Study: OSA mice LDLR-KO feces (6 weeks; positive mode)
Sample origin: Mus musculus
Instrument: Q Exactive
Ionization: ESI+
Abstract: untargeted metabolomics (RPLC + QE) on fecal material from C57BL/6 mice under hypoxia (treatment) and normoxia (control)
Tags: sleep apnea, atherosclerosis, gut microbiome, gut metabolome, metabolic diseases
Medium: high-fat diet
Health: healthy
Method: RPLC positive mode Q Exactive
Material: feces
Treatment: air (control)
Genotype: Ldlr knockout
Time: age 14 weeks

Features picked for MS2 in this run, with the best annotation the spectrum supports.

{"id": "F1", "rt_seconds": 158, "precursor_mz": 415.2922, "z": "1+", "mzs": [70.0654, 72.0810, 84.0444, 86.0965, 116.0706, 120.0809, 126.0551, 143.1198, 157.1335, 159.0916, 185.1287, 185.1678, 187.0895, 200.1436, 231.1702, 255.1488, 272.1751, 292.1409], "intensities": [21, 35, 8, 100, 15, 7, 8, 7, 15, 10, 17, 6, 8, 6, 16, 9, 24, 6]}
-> Likely formula C20H38N4O5 ([M+H]+, ion C20H39N4O5+).
Annotated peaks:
- 70.0654 = C4H8N+
- 72.0810 = C4H10N+
- 84.0444 = C4H6NO+
- 86.0965 = C5H12N+
- 116.0706 = C5H10NO2+
- 120.0809 = C8H10N+
- 126.0551 = C6H8NO2+
- 157.1335 = C8H17N2O+
- 159.0916 = C10H11N2+
- 185.1287 = C9H17N2O2+
- 200.1436 = C14H18N+
- 231.1702 = C11H23N2O3+

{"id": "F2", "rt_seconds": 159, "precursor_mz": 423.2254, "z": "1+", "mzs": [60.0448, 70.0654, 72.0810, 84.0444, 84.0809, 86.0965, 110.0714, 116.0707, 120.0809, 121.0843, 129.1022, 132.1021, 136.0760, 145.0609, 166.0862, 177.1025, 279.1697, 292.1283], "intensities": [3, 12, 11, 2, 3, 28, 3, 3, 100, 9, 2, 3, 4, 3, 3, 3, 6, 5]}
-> Likely formula C20H30N4O6 ([M+H]+, ion C20H31N4O6+).
Annotated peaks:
- 70.0654 = C4H8N+
- 72.0810 = C4H10N+
- 86.0965 = C5H12N+
- 120.0809 = C8H10N+
- 279.1697 = C15H23N2O3+
- 292.1283 = C14H18N3O4+

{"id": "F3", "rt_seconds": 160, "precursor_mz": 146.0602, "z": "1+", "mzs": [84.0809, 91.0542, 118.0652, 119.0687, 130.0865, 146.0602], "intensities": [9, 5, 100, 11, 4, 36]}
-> Composition C9H8NO+; not identified further.
Annotated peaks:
- 91.0542 = C7H7+
- 118.0652 = C8H8N+
- 146.0602 = C9H8NO+ (precursor)

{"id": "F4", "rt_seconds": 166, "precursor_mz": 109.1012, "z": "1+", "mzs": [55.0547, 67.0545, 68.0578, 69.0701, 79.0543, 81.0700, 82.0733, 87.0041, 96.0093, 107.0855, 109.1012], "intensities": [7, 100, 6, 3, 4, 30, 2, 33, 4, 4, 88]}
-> Composition C8H13+; not identified further.
Annotated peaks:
- 55.0547 = C4H7+
- 67.0545 = C5H7+
- 81.0700 = C6H9+
- 109.1012 = C8H13+ (precursor)

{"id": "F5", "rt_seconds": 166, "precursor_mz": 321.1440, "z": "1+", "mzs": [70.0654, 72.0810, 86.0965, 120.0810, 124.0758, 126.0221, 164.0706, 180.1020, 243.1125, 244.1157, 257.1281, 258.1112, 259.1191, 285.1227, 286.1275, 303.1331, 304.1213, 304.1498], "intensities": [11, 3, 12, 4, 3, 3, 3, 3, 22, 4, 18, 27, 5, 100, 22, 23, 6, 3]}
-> Likely formula C16H20N2O5 ([M+H]+, ion C16H21N2O5+).
Annotated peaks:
- 70.0654 = C4H8N+
- 86.0965 = C5H12N+
- 243.1125 = C14H15N2O2+
- 257.1281 = C15H17N2O2+
- 258.1112 = C15H16NO3+
- 285.1227 = C16H17N2O3+
- 303.1331 = C16H19N2O4+

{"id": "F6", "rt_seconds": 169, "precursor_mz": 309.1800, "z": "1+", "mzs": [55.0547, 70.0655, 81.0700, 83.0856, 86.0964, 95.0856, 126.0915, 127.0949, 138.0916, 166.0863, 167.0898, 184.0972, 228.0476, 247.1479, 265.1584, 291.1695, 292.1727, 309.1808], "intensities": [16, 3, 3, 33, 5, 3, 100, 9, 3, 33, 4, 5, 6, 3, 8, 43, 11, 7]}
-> Formula only (level 4): ion C16H25N2O4+; adduct uncertain.
Annotated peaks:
- 55.0547 = C4H7+
- 83.0856 = C6H11+
- 86.0964 = C5H12N+
- 126.0915 = C7H12NO+
- 166.0863 = C9H12NO2+
- 184.0972 = C9H14NO3+
- 291.1695 = C16H23N2O3+
- 309.1808 = C16H25N2O4+ (precursor)

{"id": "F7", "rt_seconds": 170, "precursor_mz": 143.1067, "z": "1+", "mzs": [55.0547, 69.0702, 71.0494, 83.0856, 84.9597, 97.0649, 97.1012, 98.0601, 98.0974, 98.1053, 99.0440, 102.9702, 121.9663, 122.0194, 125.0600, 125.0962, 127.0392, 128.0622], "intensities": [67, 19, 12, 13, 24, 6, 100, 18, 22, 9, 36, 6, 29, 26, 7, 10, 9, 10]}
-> Composition C8H15O2+; not identified further.
Chance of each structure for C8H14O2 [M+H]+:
- CCCC1CCCC(=O)O1: 0.25
- 4-ethyl-5-methyloxan-2-one, CCC1CC(=O)OCC1C: 0.07
- Cyclohexylacetic acid, O=C(O)CC1CCCCC1: 0.06
- not listed: 0.62
Annotated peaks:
- 55.0547 = C4H7+
- 69.0702 = C5H9+
- 71.0494 = C4H7O+
- 83.0856 = C6H11+
- 97.0649 = C6H9O+
- 97.1012 = C7H13+
- 99.0440 = C5H7O2+
- 125.0962 = C8H13O+

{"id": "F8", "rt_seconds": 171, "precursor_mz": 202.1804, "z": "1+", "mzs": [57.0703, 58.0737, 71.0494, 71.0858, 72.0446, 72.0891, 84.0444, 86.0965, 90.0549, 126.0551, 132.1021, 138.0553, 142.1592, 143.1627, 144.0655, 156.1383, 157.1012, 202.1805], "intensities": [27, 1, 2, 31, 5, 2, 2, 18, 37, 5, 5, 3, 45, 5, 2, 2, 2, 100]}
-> Likely formula C11H23NO2 ([M+H]+, ion C11H24NO2+). Class: Carboxylic acids and derivatives.
Annotated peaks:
- 57.0703 = C4H9+
- 71.0494 = C4H7O+
- 71.0858 = C5H11+
- 72.0446 = C3H6NO+
- 84.0444 = C4H6NO+
- 86.0965 = C5H12N+
- 90.0549 = C3H8NO2+
- 132.1021 = C6H14NO2+
- 142.1592 = C9H20N+
- 202.1805 = C11H24NO2+ (precursor)

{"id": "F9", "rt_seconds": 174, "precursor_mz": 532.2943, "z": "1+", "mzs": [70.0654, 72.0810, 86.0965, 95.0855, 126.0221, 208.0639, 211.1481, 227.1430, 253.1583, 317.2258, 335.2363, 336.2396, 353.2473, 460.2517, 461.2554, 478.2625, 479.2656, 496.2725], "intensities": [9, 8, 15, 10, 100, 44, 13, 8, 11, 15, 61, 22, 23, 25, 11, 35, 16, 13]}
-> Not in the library, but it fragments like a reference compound (CC(CCC(=O)NCCS(=O)(=O)O)C1CCC2C3C(O)CC4CC(=O)CCC4(C)C3CC(O)C12C) offset by +18.0106 = +H2O. Ion formula C26H46NO8S+. The link is tentative.
Annotated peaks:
- 126.0221 = C2H8NO3S+
- 208.0639 = C7H14NO4S+
- 211.1481 = C16H19+
- 227.1430 = C16H19O+
- 253.1583 = C18H21O+
- 317.2258 = C24H29+
- 335.2363 = C24H31O+
- 353.2473 = C24H33O2+
- 460.2517 = C26H38NO4S+
- 478.2625 = C26H40NO5S+
- 496.2725 = C26H42NO6S+

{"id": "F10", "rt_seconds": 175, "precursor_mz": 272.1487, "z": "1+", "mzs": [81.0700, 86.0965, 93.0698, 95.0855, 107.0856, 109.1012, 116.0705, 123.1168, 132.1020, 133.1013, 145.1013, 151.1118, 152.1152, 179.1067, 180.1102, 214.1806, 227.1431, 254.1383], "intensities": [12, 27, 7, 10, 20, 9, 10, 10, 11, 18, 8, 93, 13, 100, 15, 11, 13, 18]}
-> Likely formula C13H21NO5 ([M+H]+, ion C13H22NO5+).
Annotated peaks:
- 81.0700 = C6H9+
- 86.0965 = C5H12N+
- 93.0698 = C7H9+
- 95.0855 = C7H11+
- 107.0856 = C8H11+
- 109.1012 = C8H13+
- 116.0705 = C5H10NO2+
- 123.1168 = C9H15+
- 132.1020 = C6H14NO2+
- 133.1013 = C10H13+
- 145.1013 = C11H13+
- 151.1118 = C10H15O+
- 179.1067 = C11H15O2+
- 254.1383 = C13H20NO4+

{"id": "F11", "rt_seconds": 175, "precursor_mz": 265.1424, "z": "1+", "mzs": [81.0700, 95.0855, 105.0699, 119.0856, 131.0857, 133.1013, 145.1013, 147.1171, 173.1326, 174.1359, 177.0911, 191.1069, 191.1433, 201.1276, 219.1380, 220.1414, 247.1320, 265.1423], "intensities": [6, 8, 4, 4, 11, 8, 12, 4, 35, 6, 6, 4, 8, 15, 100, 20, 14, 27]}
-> Likely formula C15H20O4 ([M+H]+, ion C15H21O4+).
Chance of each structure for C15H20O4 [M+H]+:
- C=C1C(=O)OCC1CC=C(C)CC1CC(C)C(=O)O1: 0.22
- coriolopsin B, CC1(C)CC2=C(C(=O)O)C3CCC(C)(OC3=O)C2C1: 0.03
- not listed: 0.75
Annotated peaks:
- 81.0700 = C6H9+
- 95.0855 = C7H11+
- 131.0857 = C10H11+
- 133.1013 = C10H13+
- 145.1013 = C11H13+
- 173.1326 = C13H17+
- 177.0911 = C11H13O2+
- 191.1069 = C12H15O2+
- 191.1433 = C13H19O+
- 201.1276 = C14H17O+
- 219.1380 = C14H19O2+
- 247.1320 = C15H19O3+
- 265.1423 = C15H21O4+ (precursor)

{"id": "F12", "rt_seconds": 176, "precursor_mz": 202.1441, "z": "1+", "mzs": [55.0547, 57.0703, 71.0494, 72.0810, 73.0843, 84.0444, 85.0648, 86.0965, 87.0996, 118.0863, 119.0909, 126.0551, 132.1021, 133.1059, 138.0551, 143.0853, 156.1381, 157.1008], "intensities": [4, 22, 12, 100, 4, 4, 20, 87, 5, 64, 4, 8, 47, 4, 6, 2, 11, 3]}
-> Likely formula C10H19NO3 ([M+H]+, ion C10H20NO3+).
Annotated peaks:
- 55.0547 = C4H7+
- 57.0703 = C4H9+
- 71.0494 = C4H7O+
- 72.0810 = C4H10N+
- 84.0444 = C4H6NO+
- 85.0648 = C5H9O+
- 86.0965 = C5H12N+
- 118.0863 = C5H12NO2+
- 132.1021 = C6H14NO2+
- 156.1381 = C9H18NO+

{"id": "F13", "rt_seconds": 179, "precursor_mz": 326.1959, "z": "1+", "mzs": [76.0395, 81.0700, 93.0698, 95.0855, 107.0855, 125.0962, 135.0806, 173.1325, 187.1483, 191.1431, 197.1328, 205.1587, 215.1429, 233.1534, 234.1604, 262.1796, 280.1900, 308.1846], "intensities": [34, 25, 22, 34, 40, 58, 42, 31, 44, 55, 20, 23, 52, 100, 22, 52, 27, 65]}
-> Composition C17H28NO5+; not identified further.
Annotated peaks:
- 76.0395 = C2H6NO2+
- 81.0700 = C6H9+
- 93.0698 = C7H9+
- 95.0855 = C7H11+
- 107.0855 = C8H11+
- 125.0962 = C8H13O+
- 135.0806 = C9H11O+
- 173.1325 = C13H17+
- 187.1483 = C14H19+
- 191.1431 = C13H19O+
- 197.1328 = C15H17+
- 205.1587 = C14H21O+
- 215.1429 = C15H19O+
- 233.1534 = C15H21O2+
- 234.1604 = C15H22O2+•
- 262.1796 = C16H24NO2+
- 280.1900 = C16H26NO3+
- 308.1846 = C17H26NO4+

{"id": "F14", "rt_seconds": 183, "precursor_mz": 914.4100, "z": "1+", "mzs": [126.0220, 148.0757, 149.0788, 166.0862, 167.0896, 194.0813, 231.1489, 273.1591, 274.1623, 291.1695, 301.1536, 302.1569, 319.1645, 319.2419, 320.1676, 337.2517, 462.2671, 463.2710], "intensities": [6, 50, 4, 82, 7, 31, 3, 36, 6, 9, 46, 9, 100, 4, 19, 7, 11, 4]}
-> No confident match or formula.

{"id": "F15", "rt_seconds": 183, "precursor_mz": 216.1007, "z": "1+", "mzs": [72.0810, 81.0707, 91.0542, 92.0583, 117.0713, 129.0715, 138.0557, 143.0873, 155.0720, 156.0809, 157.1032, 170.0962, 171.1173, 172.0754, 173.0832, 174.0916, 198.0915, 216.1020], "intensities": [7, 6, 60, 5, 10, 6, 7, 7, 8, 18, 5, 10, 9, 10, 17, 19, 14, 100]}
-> Composition C13H14NO2+; not identified further.
Annotated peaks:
- 81.0707 = C6H9+
- 91.0542 = C7H7+
- 138.0557 = C7H8NO2+
- 155.0720 = C11H9N+•
- 156.0809 = C11H10N+
- 170.0962 = C12H12N+
- 172.0754 = C11H10NO+
- 173.0832 = C11H11NO+•
- 174.0916 = C11H12NO+
- 198.0915 = C13H12NO+
- 216.1020 = C13H14NO2+ (precursor)

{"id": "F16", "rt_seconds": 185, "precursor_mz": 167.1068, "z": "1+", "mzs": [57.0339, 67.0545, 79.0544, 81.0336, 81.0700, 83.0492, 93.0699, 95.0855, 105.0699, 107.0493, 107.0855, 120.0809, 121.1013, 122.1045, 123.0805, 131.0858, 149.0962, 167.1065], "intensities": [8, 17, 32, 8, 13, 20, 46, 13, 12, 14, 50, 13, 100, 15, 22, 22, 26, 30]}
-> Formula only (level 4): ion C10H15O2+; adduct uncertain.
Annotated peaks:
- 57.0339 = C3H5O+
- 67.0545 = C5H7+
- 79.0544 = C6H7+
- 81.0336 = C5H5O+
- 81.0700 = C6H9+
- 83.0492 = C5H7O+
- 93.0699 = C7H9+
- 95.0855 = C7H11+
- 105.0699 = C8H9+
- 107.0493 = C7H7O+
- 107.0855 = C8H11+
- 121.1013 = C9H13+
- 123.0805 = C8H11O+
- 131.0858 = C10H11+
- 149.0962 = C10H13O+
- 167.1065 = C10H15O2+ (precursor)

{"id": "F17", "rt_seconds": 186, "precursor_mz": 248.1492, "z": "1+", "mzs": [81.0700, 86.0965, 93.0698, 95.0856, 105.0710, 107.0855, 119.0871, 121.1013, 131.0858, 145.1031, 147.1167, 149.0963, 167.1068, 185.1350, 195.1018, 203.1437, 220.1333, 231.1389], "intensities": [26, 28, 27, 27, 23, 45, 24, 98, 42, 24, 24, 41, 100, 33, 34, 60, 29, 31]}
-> Composition C11H22NO5+; not identified further.
Annotated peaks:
- 81.0700 = C6H9+
- 93.0698 = C7H9+
- 95.0856 = C7H11+
- 105.0710 = C8H9+
- 107.0855 = C8H11+
- 121.1013 = C9H13+
- 131.0858 = C10H11+
- 149.0963 = C10H13O+
- 167.1068 = C10H15O2+
- 195.1018 = C11H15O3+

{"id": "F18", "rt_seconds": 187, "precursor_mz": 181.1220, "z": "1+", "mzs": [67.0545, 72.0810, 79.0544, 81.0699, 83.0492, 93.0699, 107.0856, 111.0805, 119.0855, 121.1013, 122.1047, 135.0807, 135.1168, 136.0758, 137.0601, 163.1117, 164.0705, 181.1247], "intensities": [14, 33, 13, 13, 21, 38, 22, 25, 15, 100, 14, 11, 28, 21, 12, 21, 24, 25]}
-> Composition C11H17O2+; not identified further.
Annotated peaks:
- 67.0545 = C5H7+
- 79.0544 = C6H7+
- 81.0699 = C6H9+
- 83.0492 = C5H7O+
- 93.0699 = C7H9+
- 107.0856 = C8H11+
- 111.0805 = C7H11O+
- 119.0855 = C9H11+
- 121.1013 = C9H13+
- 135.0807 = C9H11O+
- 135.1168 = C10H15+
- 137.0601 = C8H9O2+
- 163.1117 = C11H15O+

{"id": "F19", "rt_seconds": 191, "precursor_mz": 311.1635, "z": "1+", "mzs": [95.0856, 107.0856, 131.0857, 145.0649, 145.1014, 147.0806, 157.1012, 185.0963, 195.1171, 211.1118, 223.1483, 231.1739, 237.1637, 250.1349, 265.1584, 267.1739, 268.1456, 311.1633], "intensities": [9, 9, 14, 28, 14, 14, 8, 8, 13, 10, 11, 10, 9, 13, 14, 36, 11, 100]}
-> Formula only (level 4): ion C20H23O3+; adduct uncertain.
Annotated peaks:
- 95.0856 = C7H11+
- 107.0856 = C8H11+
- 131.0857 = C10H11+
- 145.0649 = C10H9O+
- 145.1014 = C11H13+
- 147.0806 = C10H11O+
- 157.1012 = C12H13+
- 185.0963 = C13H13O+
- 195.1171 = C15H15+
- 211.1118 = C15H15O+
- 223.1483 = C17H19+
- 237.1637 = C18H21+
- 250.1349 = C18H18O+•
- 265.1584 = C19H21O+
- 267.1739 = C19H23O+
- 268.1456 = C18H20O2+•
- 311.1633 = C20H23O3+ (precursor)

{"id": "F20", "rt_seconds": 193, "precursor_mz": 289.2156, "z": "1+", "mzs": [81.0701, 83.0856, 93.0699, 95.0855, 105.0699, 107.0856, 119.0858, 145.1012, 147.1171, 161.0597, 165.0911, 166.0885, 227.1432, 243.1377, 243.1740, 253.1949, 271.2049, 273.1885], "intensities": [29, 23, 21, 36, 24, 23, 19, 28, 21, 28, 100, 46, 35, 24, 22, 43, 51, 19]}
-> Composition C19H29O2+; not identified further.
Chance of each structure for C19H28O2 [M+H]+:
- CC12CCCC1C1CCC3CC(=O)C(=O)CC3(C)C1CC2: 0.04
- CC12CCC3C(CCC4CCCCC43C)C1CC(=O)C2=O: 0.04
- Dehydroepiandrosterone, CC12CCC3C(CC=C4CC(O)CCC43C)C1CCC2=O: 0.03
- not listed: 0.89
Annotated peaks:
- 81.0701 = C6H9+
- 83.0856 = C6H11+
- 93.0699 = C7H9+
- 95.0855 = C7H11+
- 105.0699 = C8H9+
- 107.0856 = C8H11+
- 119.0858 = C9H11+
- 145.1012 = C11H13+
- 147.1171 = C11H15+
- 161.0597 = C10H9O2+
- 165.0911 = C10H13O2+
- 227.1432 = C16H19O+
- 243.1740 = C17H23O+
- 253.1949 = C19H25+
- 271.2049 = C19H27O+

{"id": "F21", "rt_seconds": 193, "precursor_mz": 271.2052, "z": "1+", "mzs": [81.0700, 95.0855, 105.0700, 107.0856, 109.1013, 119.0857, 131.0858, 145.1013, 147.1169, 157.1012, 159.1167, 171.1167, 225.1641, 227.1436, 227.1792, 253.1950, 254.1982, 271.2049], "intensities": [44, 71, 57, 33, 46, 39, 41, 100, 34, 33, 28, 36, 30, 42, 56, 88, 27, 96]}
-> Composition C19H27O+; not identified further.
Annotated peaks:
- 81.0700 = C6H9+
- 95.0855 = C7H11+
- 105.0700 = C8H9+
- 107.0856 = C8H11+
- 109.1013 = C8H13+
- 119.0857 = C9H11+
- 131.0858 = C10H11+
- 145.1013 = C11H13+
- 147.1169 = C11H15+
- 157.1012 = C12H13+
- 159.1167 = C12H15+
- 171.1167 = C13H15+
- 225.1641 = C17H21+
- 227.1436 = C16H19O+
- 227.1792 = C17H23+
- 253.1950 = C19H25+
- 271.2049 = C19H27O+ (precursor)

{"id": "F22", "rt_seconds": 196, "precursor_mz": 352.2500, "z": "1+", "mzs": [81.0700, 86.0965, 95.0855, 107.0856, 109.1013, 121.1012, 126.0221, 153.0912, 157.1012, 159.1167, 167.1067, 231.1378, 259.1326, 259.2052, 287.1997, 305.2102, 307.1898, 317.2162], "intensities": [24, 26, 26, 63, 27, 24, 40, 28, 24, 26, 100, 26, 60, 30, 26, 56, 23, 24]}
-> Composition C20H34NO4+; not identified further.
Annotated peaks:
- 81.0700 = C6H9+
- 95.0855 = C7H11+
- 107.0856 = C8H11+
- 109.1013 = C8H13+
- 121.1012 = C9H13+
- 153.0912 = C9H13O2+
- 157.1012 = C12H13+
- 159.1167 = C12H15+
- 167.1067 = C10H15O2+
- 259.2052 = C18H27O+
- 287.1997 = C19H27O2+
- 305.2102 = C19H29O3+
- 307.1898 = C18H27O4+

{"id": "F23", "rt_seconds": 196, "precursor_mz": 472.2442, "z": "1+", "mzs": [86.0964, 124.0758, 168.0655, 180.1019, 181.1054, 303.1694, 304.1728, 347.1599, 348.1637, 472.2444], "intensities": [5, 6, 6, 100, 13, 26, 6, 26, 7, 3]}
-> No confident match or formula.

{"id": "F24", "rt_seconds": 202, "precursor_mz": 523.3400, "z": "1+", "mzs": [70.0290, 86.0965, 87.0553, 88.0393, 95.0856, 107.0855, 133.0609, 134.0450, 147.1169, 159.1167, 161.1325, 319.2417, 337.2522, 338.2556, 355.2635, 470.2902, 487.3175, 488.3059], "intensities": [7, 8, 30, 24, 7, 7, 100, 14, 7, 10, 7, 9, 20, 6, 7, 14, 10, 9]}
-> Likely formula C28H46N2O7 ([M+H]+, ion C28H47N2O7+).
Annotated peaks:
- 70.0290 = C3H4NO+
- 86.0965 = C5H12N+
- 87.0553 = C3H7N2O+
- 88.0393 = C3H6NO2+
- 95.0856 = C7H11+
- 107.0855 = C8H11+
- 133.0609 = C4H9N2O3+
- 134.0450 = C4H8NO4+
- 147.1169 = C11H15+
- 159.1167 = C12H15+
- 161.1325 = C12H17+
- 355.2635 = C24H35O2+
- 470.2902 = C28H40NO5+
- 487.3175 = C28H43N2O5+

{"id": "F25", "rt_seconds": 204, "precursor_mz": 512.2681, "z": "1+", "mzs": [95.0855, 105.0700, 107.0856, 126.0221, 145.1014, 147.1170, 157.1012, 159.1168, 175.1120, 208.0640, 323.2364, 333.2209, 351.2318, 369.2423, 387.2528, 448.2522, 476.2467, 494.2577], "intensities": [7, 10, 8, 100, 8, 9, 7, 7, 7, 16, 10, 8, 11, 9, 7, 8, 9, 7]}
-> Likely formula C26H41NO7S ([M+H]+, ion C26H42NO7S+).
Annotated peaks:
- 95.0855 = C7H11+
- 105.0700 = C8H9+
- 107.0856 = C8H11+
- 126.0221 = C2H8NO3S+
- 145.1014 = C11H13+
- 147.1170 = C11H15+
- 157.1012 = C12H13+
- 159.1168 = C12H15+
- 175.1120 = C12H15O+
- 208.0640 = C7H14NO4S+
- 323.2364 = C23H31O+
- 333.2209 = C24H29O+
- 351.2318 = C24H31O2+
- 369.2423 = C24H33O3+
- 387.2528 = C24H35O4+
- 448.2522 = C25H38NO4S+
- 476.2467 = C26H38NO5S+
- 494.2577 = C26H40NO6S+

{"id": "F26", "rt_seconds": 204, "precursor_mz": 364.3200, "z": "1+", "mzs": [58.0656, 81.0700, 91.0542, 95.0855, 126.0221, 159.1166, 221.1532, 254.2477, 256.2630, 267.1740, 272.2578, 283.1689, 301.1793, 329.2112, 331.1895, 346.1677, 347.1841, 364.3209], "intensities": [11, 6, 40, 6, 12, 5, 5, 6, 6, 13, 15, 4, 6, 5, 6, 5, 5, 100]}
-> Composition C23H42NO2+; not identified further.
Chance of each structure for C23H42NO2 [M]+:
- benzoxonium chloride, CCCCCCCCCCCC[N+](CCO)(CCO)Cc1ccccc1: 0.06
- C[N+](C)(CCCCCCCCCCCCC(O)CO)Cc1ccccc1 (in silico): 0.06
- not listed: 0.88
Annotated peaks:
- 58.0656 = C3H8N+
- 81.0700 = C6H9+
- 91.0542 = C7H7+
- 95.0855 = C7H11+
- 159.1166 = C12H15+
- 221.1532 = C14H21O2+
- 254.2477 = C16H32NO+
- 256.2630 = C16H34NO+
- 272.2578 = C16H34NO2+
- 364.3209 = C23H42NO2+ (precursor)

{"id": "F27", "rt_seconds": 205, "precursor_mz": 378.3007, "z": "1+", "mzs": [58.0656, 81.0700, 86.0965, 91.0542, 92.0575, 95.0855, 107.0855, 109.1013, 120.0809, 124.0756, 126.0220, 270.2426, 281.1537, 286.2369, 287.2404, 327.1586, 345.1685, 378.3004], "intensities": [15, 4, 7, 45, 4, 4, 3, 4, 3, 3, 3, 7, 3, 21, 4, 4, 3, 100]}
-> Composition C23H40NO3+; not identified further.
Annotated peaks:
- 58.0656 = C3H8N+
- 81.0700 = C6H9+
- 86.0965 = C5H12N+
- 91.0542 = C7H7+
- 95.0855 = C7H11+
- 107.0855 = C8H11+
- 109.1013 = C8H13+
- 120.0809 = C8H10N+
- 124.0756 = C7H10NO+
- 270.2426 = C16H32NO2+
- 286.2369 = C16H32NO3+
- 378.3004 = C23H40NO3+ (precursor)

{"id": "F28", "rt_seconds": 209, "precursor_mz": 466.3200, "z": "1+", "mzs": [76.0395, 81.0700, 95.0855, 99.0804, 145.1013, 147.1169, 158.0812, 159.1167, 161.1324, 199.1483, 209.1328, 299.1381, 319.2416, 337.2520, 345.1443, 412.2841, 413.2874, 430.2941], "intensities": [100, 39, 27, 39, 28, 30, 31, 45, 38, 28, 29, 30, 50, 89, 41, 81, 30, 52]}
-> Tentative: glycocholic acid (C26H43NO6, [M+H]+), C1(C(C)CCC(=O)NCC(=O)O)CCC2C3C(O)CC4CC(O)CCC4(C)C3CC(O)C12C, or a close isomer. The spectrum does not separate it from glycohyocholic acid (CC(CCC(=O)NCC(=O)O)C1CCC2C3C(O)C(O)C4CC(O)CCC4(C)C3CCC12C).
Annotated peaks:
- 76.0395 = C2H6NO2+
- 81.0700 = C6H9+
- 95.0855 = C7H11+
- 145.1013 = C11H13+
- 147.1169 = C11H15+
- 158.0812 = C7H12NO3+
- 159.1167 = C12H15+
- 161.1324 = C12H17+
- 199.1483 = C15H19+
- 209.1328 = C16H17+
- 319.2416 = C24H31+
- 337.2520 = C24H33O+
- 412.2841 = C26H38NO3+
- 430.2941 = C26H40NO4+

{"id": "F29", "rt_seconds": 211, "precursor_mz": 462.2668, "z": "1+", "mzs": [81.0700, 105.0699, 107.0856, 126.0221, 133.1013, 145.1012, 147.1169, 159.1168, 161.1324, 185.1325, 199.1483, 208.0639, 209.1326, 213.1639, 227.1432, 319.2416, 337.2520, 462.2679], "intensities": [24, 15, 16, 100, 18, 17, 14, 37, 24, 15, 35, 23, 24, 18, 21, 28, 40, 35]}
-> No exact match. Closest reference: (((7a,12b)-7,12-dihydroxy-24-oxocholan-24-yl)amino)ethanesulfonic acid, CC(CCC(=O)NCCS(=O)(=O)O)C1CCC2C3C(O)CC4CCCCC4(C)C3CC(O)C12C ([M+H-2H2O]+ 464.2829), shifted by -2.0157 (-H2). That gives C26H40NO4S+. The formula is firmer than the structure.
Annotated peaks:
- 81.0700 = C6H9+
- 105.0699 = C8H9+
- 107.0856 = C8H11+
- 126.0221 = C2H8NO3S+
- 133.1013 = C10H13+
- 145.1012 = C11H13+
- 147.1169 = C11H15+
- 159.1168 = C12H15+
- 161.1324 = C12H17+
- 185.1325 = C14H17+
- 199.1483 = C15H19+
- 208.0639 = C7H14NO4S+
- 209.1326 = C16H17+
- 213.1639 = C16H21+
- 227.1432 = C16H19O+
- 319.2416 = C24H31+
- 337.2520 = C24H33O+
- 462.2679 = C26H40NO4S+ (precursor)
